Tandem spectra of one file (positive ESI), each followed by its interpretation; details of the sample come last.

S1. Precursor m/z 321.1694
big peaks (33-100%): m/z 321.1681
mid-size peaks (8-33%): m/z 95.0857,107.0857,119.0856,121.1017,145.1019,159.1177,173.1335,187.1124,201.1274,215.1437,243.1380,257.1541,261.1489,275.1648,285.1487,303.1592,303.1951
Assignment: Likely formula C18H24O5 ([M+H]+, ion C18H25O5+). (p = 0.89). Retention 8.4 min.
Fragment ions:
- m/z 95.0857 C7H11+
- m/z 107.0857 C8H11+
- m/z 119.0856 C9H11+
- m/z 121.1017 C9H13+
- m/z 145.1019 C11H13+ (loss of C7H12O5)
- m/z 159.1177 C12H15+ (loss of C6H10O5)
- m/z 173.1335 C13H17+ (loss of C5H8O5)
- m/z 187.1124 C13H15O+ (loss of C5H10O4)
- m/z 201.1274 C14H17O+ (loss of C4H8O4)
- m/z 215.1437 C15H19O+ (loss of C3H6O4)
- m/z 243.1380 C16H19O2+ (loss of C2H6O3)
- m/z 257.1541 C17H21O2+ (loss of CH2O2 + H2O)
- m/z 261.1489 C16H21O3+ (loss of C2H4O2)
- m/z 275.1648 C17H23O3+ (loss of CH2O2)
- m/z 285.1487 C18H21O3+ (loss of 2 H2O)
- m/z 303.1592 C18H23O4+ (loss of H2O)
- m/z 321.1681 C18H25O5+ precursor

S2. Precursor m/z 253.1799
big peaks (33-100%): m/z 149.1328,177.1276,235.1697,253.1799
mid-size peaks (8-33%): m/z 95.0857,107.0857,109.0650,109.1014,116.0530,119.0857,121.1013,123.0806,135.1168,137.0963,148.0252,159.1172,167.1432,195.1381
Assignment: Ion formula C15H25O3+; adduct and structure open. (p = 1.00). Retention 8.5 min.
Fragment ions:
- m/z 95.0857 C7H11+ (loss of C8H14O3)
- m/z 107.0857 C8H11+ (loss of C7H14O3)
- m/z 109.0650 C7H9O+ (loss of C8H16O2)
- m/z 109.1014 C8H13+ (loss of C7H12O3)
- m/z 119.0857 C9H11+ (loss of C6H14O3)
- m/z 121.1013 C9H13+ (loss of C6H12O3)
- m/z 123.0806 C8H11O+ (loss of C7H14O2)
- m/z 135.1168 C10H15+ (loss of C5H10O3)
- m/z 137.0963 C9H13O+ (loss of C6H12O2)
- m/z 149.1328 C11H17+ (loss of C4H8O3)
- m/z 159.1172 C12H15+ (loss of C3H10O3)
- m/z 167.1432 C11H19O+ (loss of C4H6O2)
- m/z 177.1276 C12H17O+ (loss of C3H8O2)
- m/z 195.1381 C12H19O2+ (loss of C3H6O)
- m/z 235.1697 C15H23O2+ (loss of H2O)
- m/z 253.1799 C15H25O3+ precursor

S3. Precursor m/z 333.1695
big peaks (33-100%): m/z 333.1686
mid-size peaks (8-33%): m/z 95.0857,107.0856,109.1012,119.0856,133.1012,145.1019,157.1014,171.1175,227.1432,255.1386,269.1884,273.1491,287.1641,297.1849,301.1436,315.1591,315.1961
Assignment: Ion formula C19H25O5+; adduct and structure open. (p = 1.00). Retention 8.5 min.
Fragment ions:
- m/z 95.0857 C7H11+
- m/z 107.0856 C8H11+
- m/z 109.1012 C8H13+
- m/z 119.0856 C9H11+
- m/z 133.1012 C10H13+
- m/z 145.1019 C11H13+ (loss of C8H12O5)
- m/z 157.1014 C12H13+ (loss of C7H12O5)
- m/z 171.1175 C13H15+ (loss of C6H10O5)
- m/z 227.1432 C16H19O+ (loss of C3H6O4)
- m/z 255.1386 C17H19O2+ (loss of C2H6O3)
- m/z 273.1491 C17H21O3+ (loss of C2H4O2)
- m/z 287.1641 C18H23O3+ (loss of CH2O2)
- m/z 301.1436 C18H21O4+ (loss of CH4O)
- m/z 315.1591 C19H23O4+ (loss of H2O)
- m/z 333.1686 C19H25O5+ precursor

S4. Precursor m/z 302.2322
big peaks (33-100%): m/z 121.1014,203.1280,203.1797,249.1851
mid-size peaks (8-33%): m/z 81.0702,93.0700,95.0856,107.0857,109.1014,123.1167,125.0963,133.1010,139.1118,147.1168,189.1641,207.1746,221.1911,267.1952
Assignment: Likely formula C16H28O4 ([M+NH4]+, ion C16H32NO4+). (p = 0.98). Retention 8.4 min.
Fragment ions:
- m/z 81.0702 C6H9+
- m/z 93.0700 C7H9+
- m/z 95.0856 C7H11+
- m/z 107.0857 C8H11+ (loss of C8H21NO4)
- m/z 109.1014 C8H13+ (loss of C8H19NO4)
- m/z 121.1014 C9H13+ (loss of C7H19NO4)
- m/z 123.1167 C9H15+ (loss of C7H17NO4)
- m/z 125.0963 C8H13O+ (loss of C8H19NO3)
- m/z 133.1010 C10H13+ (loss of C6H19NO4)
- m/z 139.1118 C9H15O+ (loss of C7H17NO3)
- m/z 147.1168 C11H15+ (loss of C5H17NO4)
- m/z 189.1641 C14H21+ (loss of C2H11NO4)
- m/z 203.1280 C10H19O4+ (loss of C6H13N)
- m/z 203.1797 C15H23+ (loss of CH9NO4)
- m/z 207.1746 C14H23O+ (loss of C2H9NO3)
- m/z 221.1911 C15H25O+ (loss of CH7NO3)
- m/z 249.1851 C16H25O2+ (loss of 2 H2O + NH3)
- m/z 267.1952 C16H27O3+ (loss of H2O + NH3)

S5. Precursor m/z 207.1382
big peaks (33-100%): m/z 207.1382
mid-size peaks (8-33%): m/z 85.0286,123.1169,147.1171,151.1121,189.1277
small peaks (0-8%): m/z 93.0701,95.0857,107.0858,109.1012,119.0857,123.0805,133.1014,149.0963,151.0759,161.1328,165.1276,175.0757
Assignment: Ion formula C13H19O2+; adduct and structure open. (p = 1.00). Retention 8.4 min.
Fragment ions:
- m/z 85.0286 C4H5O2+ (loss of C9H14)
- m/z 93.0701 C7H9+ (loss of C6H10O2)
- m/z 95.0857 C7H11+ (loss of C6H8O2)
- m/z 107.0858 C8H11+ (loss of C5H8O2)
- m/z 109.1012 C8H13+ (loss of C5H6O2)
- m/z 119.0857 C9H11+ (loss of C4H8O2)
- m/z 123.0805 C8H11O+ (loss of C5H8O)
- m/z 123.1169 C9H15+ (loss of C4H4O2)
- m/z 133.1014 C10H13+ (loss of C3H6O2)
- m/z 147.1171 C11H15+ (loss of C2H4O2)
- m/z 149.0963 C10H13O+ (loss of C3H6O)
- m/z 151.0759 C9H11O2+ (loss of C4H8)
- m/z 151.1121 C10H15O+ (loss of C3H4O)
- m/z 161.1328 C12H17+ (loss of CH2O2)
- m/z 165.1276 C11H17O+ (loss of C2H2O)
- m/z 189.1277 C13H17O+ (loss of H2O)
- m/z 207.1382 C13H19O2+ precursor

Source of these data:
Source given for the study: environmental samples
Acquired on: Q-Exactive
Preparation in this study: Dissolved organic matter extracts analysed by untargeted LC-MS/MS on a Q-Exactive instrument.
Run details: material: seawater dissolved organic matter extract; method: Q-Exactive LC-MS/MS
Title: DOM Scripps Pier - 02162016
Keywords: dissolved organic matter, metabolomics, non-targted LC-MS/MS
